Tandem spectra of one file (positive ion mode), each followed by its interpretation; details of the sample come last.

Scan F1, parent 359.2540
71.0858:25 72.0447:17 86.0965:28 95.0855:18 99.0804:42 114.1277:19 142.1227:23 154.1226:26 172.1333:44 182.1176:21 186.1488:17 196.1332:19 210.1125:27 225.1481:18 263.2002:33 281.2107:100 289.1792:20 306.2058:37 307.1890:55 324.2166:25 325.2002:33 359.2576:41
Best ion formula, uncertain: C18H35N2O5+. Confidence 0.61. Elutes at 2.4 min.
Fragment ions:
359.2576 C18H35N2O5+ (precursor)
324.2166 C18H30NO4+
306.2058 C18H28NO3+
281.2107 C17H29O3+
263.2002 C17H27O2+
225.1481 C13H21O3+
196.1332 C11H18NO2+
186.1488 C10H20NO2+
182.1176 C10H16NO2+
172.1333 C9H18NO2+
154.1226 C9H16NO+
142.1227 C8H16NO+
114.1277 C7H16N+
99.0804 C6H11O+
95.0855 C7H11+
86.0965 C5H12N+
72.0447 C3H6NO+
71.0858 C5H11+

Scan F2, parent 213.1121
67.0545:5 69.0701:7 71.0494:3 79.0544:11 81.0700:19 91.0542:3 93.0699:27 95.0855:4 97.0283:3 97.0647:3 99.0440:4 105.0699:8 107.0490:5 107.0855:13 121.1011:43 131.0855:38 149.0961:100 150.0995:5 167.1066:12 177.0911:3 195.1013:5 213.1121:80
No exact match. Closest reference: FA 12:2;O2 ([M+H]+ 229.1434), shifted by -16.0313 (-CH4). That gives C11H16O4 ([M+H]+). The link is tentative. Elutes at 2.4 min.
Fragment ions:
213.1121 C11H17O4+ (precursor)
177.0911 C11H13O2+
167.1066 C10H15O2+
149.0961 C10H13O+
131.0855 C10H11+
107.0855 C8H11+
107.0490 C7H7O+
105.0699 C8H9+
97.0647 C6H9O+
97.0283 C5H5O2+
95.0855 C7H11+
93.0699 C7H9+
91.0542 C7H7+
81.0700 C6H9+
79.0544 C6H7+
71.0494 C4H7O+
69.0701 C5H9+
67.0545 C5H7+

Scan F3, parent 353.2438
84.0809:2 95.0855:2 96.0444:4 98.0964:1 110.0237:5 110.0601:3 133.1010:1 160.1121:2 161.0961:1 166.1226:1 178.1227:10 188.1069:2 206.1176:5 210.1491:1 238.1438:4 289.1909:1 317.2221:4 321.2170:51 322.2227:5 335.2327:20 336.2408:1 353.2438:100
Best ion formula, uncertain: C19H33N2O4+. Confidence 0.83. Elutes at 2.5 min.
Fragment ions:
353.2438 C19H33N2O4+ (precursor)
335.2327 C19H31N2O3+
321.2170 C18H29N2O3+
317.2221 C19H29N2O2+
238.1438 C13H20NO3+
206.1176 C12H16NO2+
188.1069 C12H14NO+
178.1227 C11H16NO+
110.0601 C6H8NO+
110.0237 C5H4NO2+
96.0444 C5H6NO+

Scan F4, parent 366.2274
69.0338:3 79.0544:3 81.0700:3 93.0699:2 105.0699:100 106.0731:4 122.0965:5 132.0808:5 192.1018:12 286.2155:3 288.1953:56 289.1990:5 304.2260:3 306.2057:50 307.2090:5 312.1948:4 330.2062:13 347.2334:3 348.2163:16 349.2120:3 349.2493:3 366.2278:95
Best ion formula, uncertain: C20H32NO5+. Confidence 0.73. Elutes at 2.5 min.
Fragment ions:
366.2278 C20H32NO5+ (precursor)
348.2163 C20H30NO4+
330.2062 C20H28NO3+
306.2057 C18H28NO3+
288.1953 C18H26NO2+
192.1018 C11H14NO2+
132.0808 C9H10N+
122.0965 C8H12N+
105.0699 C8H9+

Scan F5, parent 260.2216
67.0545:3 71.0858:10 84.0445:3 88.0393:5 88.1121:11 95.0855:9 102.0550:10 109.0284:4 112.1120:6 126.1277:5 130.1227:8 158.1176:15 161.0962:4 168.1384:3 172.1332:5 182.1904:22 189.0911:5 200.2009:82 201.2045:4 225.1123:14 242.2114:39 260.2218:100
C14H30NO3+; most likely C14H29NO3 as [M+H]+. No structure assigned. Confidence 0.97. Elutes at 2.5 min.
Fragment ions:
260.2218 C14H30NO3+ (precursor)
242.2114 C14H28NO2+
200.2009 C12H26NO+
182.1904 C12H24N+
172.1332 C9H18NO2+
158.1176 C8H16NO2+
130.1227 C7H16NO+
126.1277 C8H16N+
112.1120 C7H14N+
102.0550 C4H8NO2+
95.0855 C7H11+
88.1121 C5H14N+
88.0393 C3H6NO2+
71.0858 C5H11+

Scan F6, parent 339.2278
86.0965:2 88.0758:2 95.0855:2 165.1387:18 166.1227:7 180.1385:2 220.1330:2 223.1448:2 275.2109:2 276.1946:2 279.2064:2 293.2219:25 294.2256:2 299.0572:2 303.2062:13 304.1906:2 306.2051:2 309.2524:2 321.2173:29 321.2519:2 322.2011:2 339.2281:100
The ion is C18H31N2O4+. Confidence 0.99. Elutes at 2.5 min.
Fragment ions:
339.2281 C18H31N2O4+ (precursor)
322.2011 C18H28NO4+
321.2173 C18H29N2O3+
304.1906 C18H26NO3+
303.2062 C18H27N2O2+
293.2219 C17H29N2O2+
279.2064 C16H27N2O2+
276.1946 C17H26NO2+
275.2109 C17H27N2O+
223.1448 C12H19N2O2+
220.1330 C13H18NO2+
180.1385 C11H18NO+
166.1227 C10H16NO+
165.1387 C10H17N2+
95.0855 C7H11+
88.0758 C4H10NO+
86.0965 C5H12N+

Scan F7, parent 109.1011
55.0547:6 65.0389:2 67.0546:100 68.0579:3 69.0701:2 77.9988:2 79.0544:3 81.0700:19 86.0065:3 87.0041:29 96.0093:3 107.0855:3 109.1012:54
The ion is C8H13+. Confidence 1.00. Elutes at 2.5 min.
Fragment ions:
109.1012 C8H13+ (precursor)
81.0700 C6H9+
67.0546 C5H7+
55.0547 C4H7+

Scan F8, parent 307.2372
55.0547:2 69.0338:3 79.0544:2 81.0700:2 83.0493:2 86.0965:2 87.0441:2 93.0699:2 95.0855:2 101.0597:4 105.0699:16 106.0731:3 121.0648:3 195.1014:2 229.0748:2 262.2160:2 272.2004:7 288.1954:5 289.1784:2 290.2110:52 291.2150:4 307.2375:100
The ion is C18H31N2O2+. Confidence 0.98. Elutes at 2.5 min.
Fragment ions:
307.2375 C18H31N2O2+ (precursor)
290.2110 C18H28NO2+
272.2004 C18H26NO+
262.2160 C17H28NO+
121.0648 C8H9O+
105.0699 C8H9+
101.0597 C5H9O2+
87.0441 C4H7O2+
83.0493 C5H7O+
81.0700 C6H9+
69.0338 C4H5O+

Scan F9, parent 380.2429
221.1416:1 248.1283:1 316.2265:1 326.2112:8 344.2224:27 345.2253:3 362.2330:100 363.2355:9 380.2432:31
The ion is C21H34NO5+. Confidence 0.99. Elutes at 2.5 min.
Fragment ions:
380.2432 C21H34NO5+ (precursor)
362.2330 C21H32NO4+
344.2224 C21H30NO3+
326.2112 C21H28NO2+

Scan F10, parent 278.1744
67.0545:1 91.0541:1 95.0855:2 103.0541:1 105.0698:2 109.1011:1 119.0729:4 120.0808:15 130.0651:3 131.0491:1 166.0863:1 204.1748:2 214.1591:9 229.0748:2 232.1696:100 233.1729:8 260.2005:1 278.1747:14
C16H24NO3+; most likely C16H23NO3 as [M+H]+. No structure assigned. Class: Carboxylic acids and derivatives. Confidence 1.00. Elutes at 2.5 min.
Structure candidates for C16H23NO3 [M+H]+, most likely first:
CCCCCC(=O)CNC(Cc1ccccc1)C(=O)O (in silico): 18%
not listed: 82%
Fragment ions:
278.1747 C16H24NO3+ (precursor)
232.1696 C15H22NO+
214.1591 C15H20N+
120.0808 C8H10N+

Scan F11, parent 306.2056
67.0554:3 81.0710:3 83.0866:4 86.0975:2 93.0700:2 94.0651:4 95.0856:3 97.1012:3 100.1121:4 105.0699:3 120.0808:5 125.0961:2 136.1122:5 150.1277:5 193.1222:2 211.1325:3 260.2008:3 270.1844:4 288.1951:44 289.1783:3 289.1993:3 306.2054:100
The ion is C18H28NO3+. Confidence 0.98. Elutes at 2.6 min.
Fragment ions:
306.2054 C18H28NO3+ (precursor)
289.1783 C18H25O3+
288.1951 C18H26NO2+
270.1844 C18H24NO+
260.2008 C17H26NO+
211.1325 C12H19O3+
193.1222 C12H17O2+
150.1277 C10H16N+
136.1122 C9H14N+
125.0961 C8H13O+
120.0808 C8H10N+
105.0699 C8H9+
100.1121 C6H14N+
97.1012 C7H13+
95.0856 C7H11+
94.0651 C6H8N+
93.0700 C7H9+

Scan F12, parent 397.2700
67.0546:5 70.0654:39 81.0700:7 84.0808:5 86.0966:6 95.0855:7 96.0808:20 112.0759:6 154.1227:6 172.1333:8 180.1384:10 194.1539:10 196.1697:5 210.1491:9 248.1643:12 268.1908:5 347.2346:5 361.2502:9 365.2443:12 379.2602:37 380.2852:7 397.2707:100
C21H37N2O5+ fits the precursor and fragments; [M+H]+ of C21H36N2O5. Structure not assigned. Elutes at 2.6 min.
Fragment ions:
397.2707 C21H37N2O5+ (precursor)
379.2602 C21H35N2O4+
365.2443 C20H33N2O4+
361.2502 C21H33N2O3+
347.2346 C20H31N2O3+
268.1908 C15H26NO3+
248.1643 C15H22NO2+
210.1491 C12H20NO2+
196.1697 C12H22NO+
194.1539 C12H20NO+
180.1384 C11H18NO+
172.1333 C9H18NO2+
154.1227 C9H16NO+
112.0759 C6H10NO+
96.0808 C6H10N+
95.0855 C7H11+
86.0966 C5H12N+
84.0808 C5H10N+
81.0700 C6H9+
70.0654 C4H8N+
67.0546 C5H7+

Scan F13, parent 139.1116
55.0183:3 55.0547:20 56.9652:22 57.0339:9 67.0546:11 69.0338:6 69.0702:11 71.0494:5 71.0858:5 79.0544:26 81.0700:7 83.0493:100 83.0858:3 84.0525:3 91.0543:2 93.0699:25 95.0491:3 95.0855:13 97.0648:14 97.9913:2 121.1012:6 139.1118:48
The ion is C9H15O+. Confidence 1.00. Elutes at 2.6 min.
Fragment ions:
139.1118 C9H15O+ (precursor)
97.0648 C6H9O+
95.0855 C7H11+
93.0699 C7H9+
83.0493 C5H7O+
81.0700 C6H9+
79.0544 C6H7+
71.0858 C5H11+
71.0494 C4H7O+
69.0702 C5H9+
69.0338 C4H5O+
67.0546 C5H7+
57.0339 C3H5O+
55.0547 C4H7+

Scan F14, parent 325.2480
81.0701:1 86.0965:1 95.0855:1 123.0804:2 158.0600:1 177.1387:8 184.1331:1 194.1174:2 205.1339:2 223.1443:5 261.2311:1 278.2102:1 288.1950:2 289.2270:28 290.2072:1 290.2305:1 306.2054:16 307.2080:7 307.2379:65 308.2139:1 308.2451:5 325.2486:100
C18H33N2O3+; most likely C18H32N2O3 as [M+H]+. No structure assigned. Confidence 0.87. Elutes at 2.6 min.
Fragment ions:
325.2486 C18H33N2O3+ (precursor)
307.2379 C18H31N2O2+
289.2270 C18H29N2O+
223.1443 C12H19N2O2+
177.1387 C11H17N2+

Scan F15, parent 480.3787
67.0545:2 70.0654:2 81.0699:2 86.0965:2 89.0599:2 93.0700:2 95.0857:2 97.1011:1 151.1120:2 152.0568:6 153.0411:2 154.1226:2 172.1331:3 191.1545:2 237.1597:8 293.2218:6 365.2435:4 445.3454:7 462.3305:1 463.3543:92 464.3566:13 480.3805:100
Best formula C27H49N3O4 as [M+H]+; not identified further. Elutes at 2.7 min.
Fragment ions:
480.3805 C27H50N3O4+ (precursor)
463.3543 C27H47N2O4+
365.2435 C20H33N2O4+
293.2218 C17H29N2O2+
237.1597 C13H21N2O2+

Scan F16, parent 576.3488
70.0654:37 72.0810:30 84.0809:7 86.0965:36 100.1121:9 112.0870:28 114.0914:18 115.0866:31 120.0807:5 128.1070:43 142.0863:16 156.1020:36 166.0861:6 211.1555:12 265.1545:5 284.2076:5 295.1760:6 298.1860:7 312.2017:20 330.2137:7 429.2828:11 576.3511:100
C28H46N7O6+; most likely C28H45N7O6 as [M+H]+. No structure assigned. Confidence 0.98. Elutes at 2.7 min.
Fragment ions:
576.3511 C28H46N7O6+ (precursor)
429.2828 C19H37N6O5+
330.2137 C14H28N5O4+
312.2017 C14H26N5O3+
298.1860 C13H24N5O3+
295.1760 C14H23N4O3+
284.2076 C13H26N5O2+
265.1545 C14H21N2O3+
211.1555 C10H19N4O+
166.0861 C9H12NO2+
156.1020 C8H14NO2+
142.0863 C7H12NO2+
128.1070 C7H14NO+
120.0807 C8H10N+
115.0866 C5H11N2O+
114.0914 C6H12NO+
112.0870 C5H10N3+
100.1121 C6H14N+
86.0965 C5H12N+
84.0809 C5H10N+
72.0810 C4H10N+
70.0654 C4H8N+

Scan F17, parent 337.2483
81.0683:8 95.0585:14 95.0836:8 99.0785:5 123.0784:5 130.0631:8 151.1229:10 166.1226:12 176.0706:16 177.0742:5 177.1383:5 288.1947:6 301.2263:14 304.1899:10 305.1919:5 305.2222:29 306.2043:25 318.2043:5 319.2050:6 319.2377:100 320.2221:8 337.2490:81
The ion is C19H33N2O3+. Confidence 0.92. Elutes at 2.7 min.
Structure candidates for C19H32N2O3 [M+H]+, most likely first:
8-(5-octyl-2-oxoimidazol-4-yl)octanoic acid, CCCCCCCCC1=NC(=O)N=C1CCCCCCCC(=O)O: 13%
not listed: 87%
Fragment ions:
337.2490 C19H33N2O3+ (precursor)
320.2221 C19H30NO3+
319.2377 C19H31N2O2+
305.2222 C18H29N2O2+
301.2263 C19H29N2O+
288.1947 C18H26NO2+
177.1383 C11H17N2+
176.0706 C10H10NO2+
166.1226 C10H16NO+
151.1229 C9H15N2+

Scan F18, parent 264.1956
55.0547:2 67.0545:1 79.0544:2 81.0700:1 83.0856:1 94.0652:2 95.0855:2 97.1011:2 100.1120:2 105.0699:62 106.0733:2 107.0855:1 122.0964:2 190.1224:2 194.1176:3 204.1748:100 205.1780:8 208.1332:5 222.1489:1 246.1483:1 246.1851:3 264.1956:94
The ion is C16H26NO2+. Class: Fatty Acyls. Confidence 1.00. Elutes at 2.7 min.
Fragment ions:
264.1956 C16H26NO2+ (precursor)
208.1332 C12H18NO2+
204.1748 C14H22N+
105.0699 C8H9+

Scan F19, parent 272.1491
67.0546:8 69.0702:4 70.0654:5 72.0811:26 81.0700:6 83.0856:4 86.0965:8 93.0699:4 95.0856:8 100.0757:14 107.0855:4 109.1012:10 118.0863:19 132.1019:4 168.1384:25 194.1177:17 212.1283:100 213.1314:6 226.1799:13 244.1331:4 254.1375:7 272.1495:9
C13H22NO5+; most likely C13H21NO5 as [M+H]+. No structure assigned. Confidence 0.83. Elutes at 2.7 min.
Fragment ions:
272.1495 C13H22NO5+ (precursor)
254.1375 C13H20NO4+
212.1283 C11H18NO3+
194.1177 C11H16NO2+
168.1384 C10H18NO+
118.0863 C5H12NO2+
109.1012 C8H13+
107.0855 C8H11+
100.0757 C5H10NO+
95.0856 C7H11+
86.0965 C5H12N+
81.0700 C6H9+
72.0811 C4H10N+
70.0654 C4H8N+
69.0702 C5H9+
67.0546 C5H7+

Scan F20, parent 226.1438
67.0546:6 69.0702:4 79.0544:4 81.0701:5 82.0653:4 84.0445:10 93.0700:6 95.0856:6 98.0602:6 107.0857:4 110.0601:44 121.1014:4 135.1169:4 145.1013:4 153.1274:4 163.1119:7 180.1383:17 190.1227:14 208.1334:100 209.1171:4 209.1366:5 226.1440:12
C12H20NO3+; most likely C12H19NO3 as [M+H]+. No structure assigned. Confidence 0.82. Elutes at 2.7 min.
Fragment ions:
226.1440 C12H20NO3+ (precursor)
208.1334 C12H18NO2+
190.1227 C12H16NO+
180.1383 C11H18NO+
163.1119 C11H15O+
153.1274 C10H17O+
145.1013 C11H13+
135.1169 C10H15+
110.0601 C6H8NO+
98.0602 C5H8NO+
95.0856 C7H11+
93.0700 C7H9+
84.0445 C4H6NO+
82.0653 C5H8N+
81.0701 C6H9+
67.0546 C5H7+

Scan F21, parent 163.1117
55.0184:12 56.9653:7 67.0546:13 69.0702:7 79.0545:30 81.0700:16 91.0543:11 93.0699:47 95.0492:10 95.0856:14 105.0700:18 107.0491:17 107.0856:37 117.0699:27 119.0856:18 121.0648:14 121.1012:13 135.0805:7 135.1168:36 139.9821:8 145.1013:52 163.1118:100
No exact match. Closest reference: 3-(2-methylpropyl)-3a,4,5,6-tetrahydro-2-benzofuran-1(3h)-one, CC(C)CC1OC(=O)C2=CCCCC21 ([M+H-H2O]+ 177.1274), shifted by -14.0157 (-CH2). That gives C11H15O+. Treat the relationship as a lead only. Elutes at 2.8 min.
Fragment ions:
163.1118 C11H15O+ (precursor)
145.1013 C11H13+
135.1168 C10H15+
135.0805 C9H11O+
121.0648 C8H9O+
119.0856 C9H11+
117.0699 C9H9+
107.0856 C8H11+
107.0491 C7H7O+
105.0700 C8H9+
95.0856 C7H11+
95.0492 C6H7O+
93.0699 C7H9+
91.0543 C7H7+
81.0700 C6H9+
79.0545 C6H7+
69.0702 C5H9+
67.0546 C5H7+
55.0184 C3H3O+

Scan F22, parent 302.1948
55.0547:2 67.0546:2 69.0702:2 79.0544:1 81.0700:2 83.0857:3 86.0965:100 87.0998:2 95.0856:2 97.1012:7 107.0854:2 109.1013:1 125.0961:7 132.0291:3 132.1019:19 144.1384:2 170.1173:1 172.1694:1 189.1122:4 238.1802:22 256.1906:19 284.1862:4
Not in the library, but it fragments like 3-hydroxypentanoyl leucine (CCC(O)CC(=O)NC(CC(C)C)C(=O)O) offset by +70.0419 = +C4H6O. That gives C15H27NO5 ([M+H]+). The formula is firmer than the structure. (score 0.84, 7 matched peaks). Elutes at 2.8 min.
Fragment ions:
284.1862 C15H26NO4+
256.1906 C14H26NO3+
238.1802 C14H24NO2+
170.1173 C9H16NO2+
132.1019 C6H14NO2+
125.0961 C8H13O+
86.0965 C5H12N+
55.0547 C4H7+

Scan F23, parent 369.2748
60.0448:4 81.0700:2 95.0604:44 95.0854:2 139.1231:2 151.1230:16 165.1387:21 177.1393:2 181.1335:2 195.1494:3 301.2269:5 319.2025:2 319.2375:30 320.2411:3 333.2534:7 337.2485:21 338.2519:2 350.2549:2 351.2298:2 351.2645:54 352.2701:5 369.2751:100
C20H37N2O4+; most likely C20H36N2O4 as [M+H]+. No structure assigned. Confidence 0.73. Elutes at 2.8 min.
Fragment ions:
369.2751 C20H37N2O4+ (precursor)
351.2645 C20H35N2O3+
337.2485 C19H33N2O3+
333.2534 C20H33N2O2+
319.2375 C19H31N2O2+
301.2269 C19H29N2O+
195.1494 C11H19N2O+
165.1387 C10H17N2+
151.1230 C9H15N2+
95.0854 C7H11+
95.0604 C5H7N2+
60.0448 C2H6NO+

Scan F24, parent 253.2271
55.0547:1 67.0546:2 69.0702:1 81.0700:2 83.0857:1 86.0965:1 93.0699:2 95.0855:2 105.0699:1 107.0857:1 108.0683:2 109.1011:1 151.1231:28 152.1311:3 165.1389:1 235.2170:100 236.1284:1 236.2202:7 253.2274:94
C15H29N2O+; most likely C15H28N2O as [M+H]+. No structure assigned. Confidence 0.95. Elutes at 2.8 min.
Fragment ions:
253.2274 C15H29N2O+ (precursor)
235.2170 C15H27N2+
151.1231 C9H15N2+

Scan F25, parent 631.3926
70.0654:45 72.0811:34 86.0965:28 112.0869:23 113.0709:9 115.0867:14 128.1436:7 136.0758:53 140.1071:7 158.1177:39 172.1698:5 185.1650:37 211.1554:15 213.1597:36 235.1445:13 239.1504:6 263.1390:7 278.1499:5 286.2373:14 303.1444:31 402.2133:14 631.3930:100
C31H51N8O6+; most likely C31H50N8O6 as [M+H]+. No structure assigned. Class: Carboxylic acids and derivatives. Confidence 0.95. Elutes at 2.8 min.
Structure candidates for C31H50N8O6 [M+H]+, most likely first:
CC(C)CC1NC(=O)C(C(C)C)NC(=O)C(CCCNC(=N)N)NC(=O)C(Cc2ccc(O)cc2)NC(=O)C(C(C)C)NC1=O: 14%
not listed: 86%
Fragment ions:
631.3930 C31H51N8O6+ (precursor)
402.2133 C20H28N5O4+
303.1444 C15H19N4O3+
286.2373 C16H32NO3+
278.1499 C14H20N3O3+
263.1390 C14H19N2O3+
239.1504 C11H19N4O2+
235.1445 C13H19N2O2+
213.1597 C11H21N2O2+
211.1554 C10H19N4O+
185.1650 C10H21N2O+
172.1698 C10H22NO+
158.1177 C8H16NO2+
140.1071 C8H14NO+
136.0758 C8H10NO+
128.1436 C8H18N+
115.0867 C5H11N2O+
113.0709 C5H9N2O+
112.0869 C5H10N3+
86.0965 C5H12N+
72.0811 C4H10N+
70.0654 C4H8N+

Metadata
Source given for the study: environmental samples
Mass spectrometer: Q Exactive
Preparation in this study: C18 reversed-phase UHPLC on a Thermo Q Exactive, positive-mode data-dependent LC-MS/MS.
Run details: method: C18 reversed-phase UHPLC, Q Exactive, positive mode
Project: EMP 500 Metabolomics
MassIVE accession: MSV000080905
